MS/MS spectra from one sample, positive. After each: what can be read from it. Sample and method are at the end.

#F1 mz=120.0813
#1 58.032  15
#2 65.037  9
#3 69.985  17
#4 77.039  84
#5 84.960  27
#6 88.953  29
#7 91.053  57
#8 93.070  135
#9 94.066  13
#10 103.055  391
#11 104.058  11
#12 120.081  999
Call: Ion formula C8H10N+; adduct and structure open. Eluted at 4.1 min.
Assigned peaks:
- 120.081 C8H10N+ (precursor)
- 103.055 C8H7+ (loss of NH3)
- 93.070 C7H9+ (loss of HCN)
- 77.039 C6H5+ (loss of C2H5N)

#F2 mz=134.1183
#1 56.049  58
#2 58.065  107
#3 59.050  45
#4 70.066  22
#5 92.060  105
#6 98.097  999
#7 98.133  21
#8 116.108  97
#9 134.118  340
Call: Formula C6H15NO2, ion [M+H]+. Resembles Diisopropanolamine (C(C)(O)CNCC(C)O) but not peak for peak; possibly an isomer. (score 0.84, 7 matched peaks). Eluted at 1.5 min.
Assigned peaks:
- 134.118 C6H16NO2+ (precursor)
- 116.108 C6H14NO+ (loss of H2O)
- 98.097 C6H12N+ (loss of 2 H2O)
- 70.066 C4H8N+ (loss of C2H8O2)
- 59.050 C3H7O+ (loss of C3H9NO)
- 58.065 C3H8N+ (loss of C3H8O2)
- 56.049 C3H6N+ (loss of C3H10O2)

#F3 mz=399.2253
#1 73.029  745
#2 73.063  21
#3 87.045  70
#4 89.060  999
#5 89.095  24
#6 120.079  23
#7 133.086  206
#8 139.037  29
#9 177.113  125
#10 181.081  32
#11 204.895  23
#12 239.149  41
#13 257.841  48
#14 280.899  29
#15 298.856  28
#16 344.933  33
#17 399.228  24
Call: Ion C17H35O10+, likely [M+H]+ of C17H34O10; structure open. Eluted at 8.3 min.
Assigned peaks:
- 399.228 C17H35O10+ (precursor)
- 239.149 C10H23O6+
- 177.113 C8H17O4+
- 133.086 C6H13O3+
- 89.060 C4H9O2+
- 87.045 C4H7O2+
- 73.029 C3H5O2+
Structure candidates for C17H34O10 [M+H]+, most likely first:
- O=COCCOCCOCCOCCOCCOCCOCCOCCO (in silico), p=0.17
- O=C(O)CCOCCOCCOCCOCCOCCOCCOCCO, p=0.15
- something else, p=0.68

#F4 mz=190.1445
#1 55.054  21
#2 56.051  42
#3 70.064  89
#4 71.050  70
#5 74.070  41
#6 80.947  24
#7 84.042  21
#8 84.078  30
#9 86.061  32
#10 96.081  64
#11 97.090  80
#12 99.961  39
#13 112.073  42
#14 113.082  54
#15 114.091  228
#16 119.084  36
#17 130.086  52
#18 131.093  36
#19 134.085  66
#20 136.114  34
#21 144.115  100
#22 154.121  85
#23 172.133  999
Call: Ion C9H20NO3+, likely [M+H]+ of C9H19NO3; structure open. Eluted at 2.1 min.
Assigned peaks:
- 172.133 C9H18NO2+ (loss of H2O)
- 130.086 C6H12NO2+ (loss of C3H8O)
- 114.091 C6H12NO+ (loss of C3H8O2)
- 96.081 C6H10N+ (loss of C3H10O3)
- 71.050 C4H7O+

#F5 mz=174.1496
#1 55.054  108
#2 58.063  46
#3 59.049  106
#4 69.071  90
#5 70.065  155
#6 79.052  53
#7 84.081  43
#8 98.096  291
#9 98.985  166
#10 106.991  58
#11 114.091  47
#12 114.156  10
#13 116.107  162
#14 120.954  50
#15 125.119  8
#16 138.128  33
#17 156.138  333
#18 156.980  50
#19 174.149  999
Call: Ion formula C9H20NO2+; adduct and structure open. Eluted at 1.8 min.
Assigned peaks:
- 174.149 C9H20NO2+ (precursor)
- 156.138 C9H18NO+ (loss of H2O)
- 138.128 C9H16N+ (loss of 2 H2O)
- 116.107 C6H14NO+ (loss of C3H6O)
- 114.091 C6H12NO+ (loss of C3H8O)
- 98.096 C6H12N+ (loss of C3H8O2)
- 84.081 C5H10N+ (loss of C4H10O2)
- 70.065 C4H8N+
- 69.071 C5H9+
- 59.049 C3H7O+
- 55.054 C4H7+
Structure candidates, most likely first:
- Triisopropanolamine, CC(O)CN(CC(C)O)CC(C)O as [M+H-H2O]+, p=0.30
- 1-(2,6-dimethylmorpholin-4-yl)propan-2-ol, CC(O)CN1CC(C)OC(C)C1 as [M+H]+, p=0.14
- something else, p=0.56

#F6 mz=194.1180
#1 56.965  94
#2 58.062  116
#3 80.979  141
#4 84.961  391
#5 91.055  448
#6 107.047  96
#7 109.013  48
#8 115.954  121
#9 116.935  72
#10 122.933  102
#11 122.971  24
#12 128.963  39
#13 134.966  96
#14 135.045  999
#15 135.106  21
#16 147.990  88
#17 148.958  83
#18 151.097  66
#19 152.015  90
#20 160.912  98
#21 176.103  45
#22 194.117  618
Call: Ion formula C11H16NO2+; adduct and structure open. Eluted at 4.5 min.
Assigned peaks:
- 194.117 C11H16NO2+ (precursor)
- 135.045 C8H7O2+ (loss of C3H9N)
- 91.055 C7H7+

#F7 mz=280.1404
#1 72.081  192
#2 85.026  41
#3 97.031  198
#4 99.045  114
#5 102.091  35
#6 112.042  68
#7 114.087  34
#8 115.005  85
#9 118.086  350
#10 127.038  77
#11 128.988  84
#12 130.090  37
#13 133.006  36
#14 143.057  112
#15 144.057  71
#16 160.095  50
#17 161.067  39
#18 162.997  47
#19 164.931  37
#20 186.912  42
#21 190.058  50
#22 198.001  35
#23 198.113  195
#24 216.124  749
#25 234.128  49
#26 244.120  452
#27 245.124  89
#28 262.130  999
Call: Ion C11H22NO7+, likely [M+H]+ of C11H21NO7; structure open. Class: Carboxylic acids and derivatives. Eluted at 1.9 min.
Assigned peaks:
- 262.130 C11H20NO6+ (loss of H2O)
- 244.120 C11H18NO5+ (loss of 2 H2O)
- 216.124 C10H18NO4+ (loss of CH2O2 + H2O)
- 198.113 C10H16NO3+ (loss of CH6O4)
- 127.038 C6H7O3+
- 118.086 C5H12NO2+
- 99.045 C5H7O2+
- 72.081 C4H10N+
Structure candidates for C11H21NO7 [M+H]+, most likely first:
- N-(1-Deoxy-1-fructosyl)valine, CC(C)C(NCC1(O)OC(CO)C(O)C1O)C(=O)O, p=0.15
- CC(C)C(NCC(=O)C(O)C(O)C(O)CO)C(=O)O, p=0.08
- N-(1-deoxy-fructopyranos-1-yl)-valine betaine, CC(C)C(NCC1(O)OCC(O)C(O)C1O)C(=O)O, p=0.07
- something else, p=0.70

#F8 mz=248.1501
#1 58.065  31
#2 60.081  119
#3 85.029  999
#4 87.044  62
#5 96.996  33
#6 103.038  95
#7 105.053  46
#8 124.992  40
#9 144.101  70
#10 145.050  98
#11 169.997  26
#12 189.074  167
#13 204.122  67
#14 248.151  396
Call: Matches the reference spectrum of CAR 4:0;O: C11H21NO5, ion [M+H]+. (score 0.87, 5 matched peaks). Eluted at 2.3 min.
Assigned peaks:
- 248.151 C11H22NO5+ (precursor)
- 144.101 C7H14NO2+
- 85.029 C4H5O2+
- 60.081 C3H10N+

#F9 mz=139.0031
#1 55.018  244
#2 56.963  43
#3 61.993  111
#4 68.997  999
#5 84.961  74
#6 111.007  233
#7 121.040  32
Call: Ion formula C6H3O4+; adduct and structure open. May be an in-source fragment. Eluted at 2.3 min.
Assigned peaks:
- 111.007 C5H3O3+ (loss of CO)
- 68.997 C3HO2+ (loss of C3H2O2)
- 55.018 C3H3O+ (loss of C3O3)

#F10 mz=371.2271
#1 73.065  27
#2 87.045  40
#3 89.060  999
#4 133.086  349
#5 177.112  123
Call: C16H34O9, seen as [M+H]+; assigned to Octaethylene glycol, OCCOCCOCCOCCOCCOCCOCCOCCO. Eluted at 7.5 min.
Assigned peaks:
- 177.112 C8H17O4+
- 133.086 C6H13O3+
- 89.060 C4H9O2+
Structure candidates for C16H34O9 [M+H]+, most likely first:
- Octaethylene glycol, OCCOCCOCCOCCOCCOCCOCCOCCO, p=0.91
- something else, p=0.09

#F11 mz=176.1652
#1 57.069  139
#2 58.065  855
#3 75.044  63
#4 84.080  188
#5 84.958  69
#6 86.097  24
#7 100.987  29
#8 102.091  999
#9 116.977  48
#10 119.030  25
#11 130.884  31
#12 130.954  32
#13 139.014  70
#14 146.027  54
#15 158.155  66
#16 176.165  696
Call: Ion C9H22NO2+, likely [M+H]+ of C9H21NO2; structure open. Eluted at 5.2 min.
Assigned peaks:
- 176.165 C9H22NO2+ (precursor)
- 158.155 C9H20NO+ (loss of H2O)
- 102.091 C5H12NO+ (loss of C4H10O)
- 84.080 C5H10N+ (loss of C4H12O2)
- 75.044 C3H7O2+
- 58.065 C3H8N+
- 57.069 C4H9+

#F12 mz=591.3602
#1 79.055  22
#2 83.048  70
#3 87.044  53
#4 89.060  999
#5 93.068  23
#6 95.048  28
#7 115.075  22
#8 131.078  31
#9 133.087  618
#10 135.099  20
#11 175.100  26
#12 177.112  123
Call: Formula C26H54O14, ion [M+H]+. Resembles HO-PEG13-OH (OCCOCCOCCOCCOCCOCCOCCOCCOCCOCCOCCOCCOCCO) but not peak for peak; possibly an isomer. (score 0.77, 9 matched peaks). Eluted at 9.3 min.
Assigned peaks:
- 177.112 C8H17O4+
- 133.087 C6H13O3+
- 89.060 C4H9O2+
- 87.044 C4H7O2+

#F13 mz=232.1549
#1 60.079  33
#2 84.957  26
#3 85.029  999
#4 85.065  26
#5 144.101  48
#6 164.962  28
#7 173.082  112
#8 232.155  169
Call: Lipid: CAR 4:0 (C11H21NO4, [M+H]+). Eluted at 4.1 min.
Assigned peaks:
- 232.155 C11H22NO4+ (precursor)
- 173.082 C8H13O4+ (loss of C3H9N)
- 85.029 C4H5O2+

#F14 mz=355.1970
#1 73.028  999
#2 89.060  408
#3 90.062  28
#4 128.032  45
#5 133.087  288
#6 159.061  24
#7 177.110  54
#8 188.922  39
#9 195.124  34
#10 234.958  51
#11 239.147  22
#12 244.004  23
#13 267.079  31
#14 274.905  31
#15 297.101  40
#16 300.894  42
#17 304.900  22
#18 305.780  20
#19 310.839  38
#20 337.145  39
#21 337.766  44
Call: Ion formula C15H31O9+; adduct and structure open. This ion alone may not settle the call. Eluted at 7.8 min.
Assigned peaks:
- 133.087 C6H13O3+
- 89.060 C4H9O2+
- 73.028 C3H5O2+

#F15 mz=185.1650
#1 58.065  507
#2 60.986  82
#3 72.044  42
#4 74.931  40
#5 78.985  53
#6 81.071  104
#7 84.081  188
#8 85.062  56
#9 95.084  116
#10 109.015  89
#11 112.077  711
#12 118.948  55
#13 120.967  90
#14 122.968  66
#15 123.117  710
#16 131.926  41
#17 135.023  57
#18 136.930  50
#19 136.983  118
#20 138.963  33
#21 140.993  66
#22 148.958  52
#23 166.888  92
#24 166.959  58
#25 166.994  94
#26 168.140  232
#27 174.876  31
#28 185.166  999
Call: Ion formula C10H21N2O+; adduct and structure open. Eluted at 2.7 min.
Assigned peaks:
- 185.166 C10H21N2O+ (precursor)
- 123.117 C9H15+ (loss of CH6N2O)
- 112.077 C6H10NO+ (loss of C4H11N)
- 84.081 C5H10N+
- 81.071 C6H9+
- 72.044 C3H6NO+
- 58.065 C3H8N+

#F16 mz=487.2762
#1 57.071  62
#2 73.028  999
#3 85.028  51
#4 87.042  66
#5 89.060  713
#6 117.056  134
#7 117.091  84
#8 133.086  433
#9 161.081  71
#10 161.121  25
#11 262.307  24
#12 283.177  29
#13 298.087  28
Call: Ion formula C21H43O12+; adduct and structure open. This ion alone may not settle the call. Eluted at 9.1 min.
Assigned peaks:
- 161.081 C7H13O4+
- 133.086 C6H13O3+
- 117.091 C6H13O2+
- 117.056 C5H9O3+
- 89.060 C4H9O2+
- 85.028 C4H5O2+
- 73.028 C3H5O2+

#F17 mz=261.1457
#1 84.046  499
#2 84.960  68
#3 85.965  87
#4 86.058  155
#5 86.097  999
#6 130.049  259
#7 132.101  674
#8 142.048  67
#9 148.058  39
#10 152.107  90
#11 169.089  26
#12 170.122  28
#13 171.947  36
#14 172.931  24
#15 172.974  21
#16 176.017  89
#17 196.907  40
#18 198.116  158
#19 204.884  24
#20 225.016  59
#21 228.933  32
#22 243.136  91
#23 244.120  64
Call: C11H20N2O5, seen as [M+H]+. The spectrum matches gamma-Glutamylleucine, CC(C)CC(NC(=O)CCC(N)C(=O)O)C(=O)O (MSI level 2). Isomers are not excluded. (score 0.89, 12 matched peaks). Eluted at 6.3 min.
Assigned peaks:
- 244.120 C11H18NO5+ (loss of NH3)
- 152.107 C9H14NO+
- 132.101 C6H14NO2+
- 130.049 C5H8NO3+
- 86.097 C5H12N+

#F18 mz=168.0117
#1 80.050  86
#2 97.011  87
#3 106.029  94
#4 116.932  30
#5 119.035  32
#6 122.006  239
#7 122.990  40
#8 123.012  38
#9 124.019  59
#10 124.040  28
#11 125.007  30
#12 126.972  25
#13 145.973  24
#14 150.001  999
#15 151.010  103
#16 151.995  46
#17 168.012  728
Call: Ion C7H6NO2S+, likely [M+H]+ of C7H5NO2S; structure open. Eluted at 5.7 min.
Assigned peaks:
- 168.012 C7H6NO2S+ (precursor)
- 151.010 C7H5NOS+•
- 150.001 C7H4NOS+ (loss of H2O)
- 122.006 C6H4NS+ (loss of CH2O2)
- 106.029 C6H4NO+ (loss of CH2OS)
- 97.011 C5H5S+ (loss of C2HNO2)
- 80.050 C5H6N+ (loss of C2O2S)

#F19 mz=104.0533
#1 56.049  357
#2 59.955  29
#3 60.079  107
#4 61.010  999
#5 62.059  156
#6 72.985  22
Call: Ion C4H10NS+, likely [M+H]+ of C4H9NS; structure open. Eluted at 2.0 min.
Assigned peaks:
- 61.010 C2H5S+ (loss of C2H5N)
- 56.049 C3H6N+ (loss of CH4S)
Structure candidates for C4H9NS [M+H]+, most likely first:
- CSCCC=N (in silico), p=0.17
- 1-(methylsulfanylmethyl)aziridine, CSCN1CC1, p=0.10
- N-(methylsulfanylmethyl)ethenamine, C=CNCSC, p=0.05
- something else, p=0.68

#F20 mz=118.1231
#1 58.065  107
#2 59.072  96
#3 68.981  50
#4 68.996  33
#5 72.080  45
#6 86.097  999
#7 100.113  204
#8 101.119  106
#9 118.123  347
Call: Ion formula C6H16NO+; adduct and structure open. Eluted at 2.5 min.
Assigned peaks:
- 118.123 C6H16NO+ (precursor)
- 100.113 C6H14N+ (loss of H2O)
- 86.097 C5H12N+ (loss of CH4O)
- 72.080 C4H10N+ (loss of C2H6O)
- 58.065 C3H8N+ (loss of C3H8O)
Structure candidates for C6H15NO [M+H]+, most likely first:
- N,N-diethylethanamine oxide, CC[N+]([O-])(CC)CC, p=0.11
- something else, p=0.89

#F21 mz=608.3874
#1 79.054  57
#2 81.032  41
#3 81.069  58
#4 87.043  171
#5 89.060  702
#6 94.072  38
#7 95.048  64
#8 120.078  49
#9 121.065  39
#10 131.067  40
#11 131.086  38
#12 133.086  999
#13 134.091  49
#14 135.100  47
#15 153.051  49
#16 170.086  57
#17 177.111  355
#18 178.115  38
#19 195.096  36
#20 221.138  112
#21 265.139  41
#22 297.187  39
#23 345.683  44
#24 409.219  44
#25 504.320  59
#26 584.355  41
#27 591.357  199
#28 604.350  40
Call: C26H54O14, seen as [M+NH4]+; assigned to HO-PEG13-OH, OCCOCCOCCOCCOCCOCCOCCOCCOCCOCCOCCOCCOCCO. Class: Organooxygen compounds. Eluted at 9.4 min.
Assigned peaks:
- 591.357 C26H55O14+ (loss of NH3)
- 504.320 C25H46NO9+
- 221.138 C10H21O5+
- 177.111 C8H17O4+
- 133.086 C6H13O3+
- 89.060 C4H9O2+
- 87.043 C4H7O2+
- 81.069 C6H9+
- 79.054 C6H7+
Structure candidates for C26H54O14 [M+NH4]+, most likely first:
- HO-PEG13-OH, OCCOCCOCCOCCOCCOCCOCCOCCOCCOCCOCCOCCOCCO, p=0.91
- something else, p=0.09

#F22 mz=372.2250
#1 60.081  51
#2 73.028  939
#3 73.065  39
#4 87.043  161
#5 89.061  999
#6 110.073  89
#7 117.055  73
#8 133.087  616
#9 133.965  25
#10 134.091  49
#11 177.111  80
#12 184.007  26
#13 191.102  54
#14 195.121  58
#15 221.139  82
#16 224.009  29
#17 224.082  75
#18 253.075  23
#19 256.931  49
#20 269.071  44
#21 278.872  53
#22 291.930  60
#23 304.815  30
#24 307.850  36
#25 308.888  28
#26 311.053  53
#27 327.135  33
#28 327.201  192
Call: Ion C15H34NO9+, likely [M+NH4]+ of C15H30O9; structure open. Class: Carboxylic acids and derivatives. Eluted at 7.8 min.
Assigned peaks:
- 327.201 C14H31O8+ (loss of CH3NO)
- 221.139 C10H21O5+
- 177.111 C8H17O4+
- 133.087 C6H13O3+
- 117.055 C5H9O3+
- 89.061 C4H9O2+
- 87.043 C4H7O2+
- 73.028 C3H5O2+
Structure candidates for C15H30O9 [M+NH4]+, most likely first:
- O=COCCOCCOCCOCCOCCOCCOCCO (in silico), p=0.22
- O=C(O)CCOCCOCCOCCOCCOCCOCCO, p=0.05
- something else, p=0.73

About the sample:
Species: Mus musculus
Acquired on: 6545 Q-TOF LC/MS
Health: healthy
Extract: chloroform-methanol-water (1:3:1)
Material: bronchoalveolar lavage fluid
Latitude and longitude as deposited: 40.00 N, 83.02 W
Treatment: no ARDS, untreated
Project: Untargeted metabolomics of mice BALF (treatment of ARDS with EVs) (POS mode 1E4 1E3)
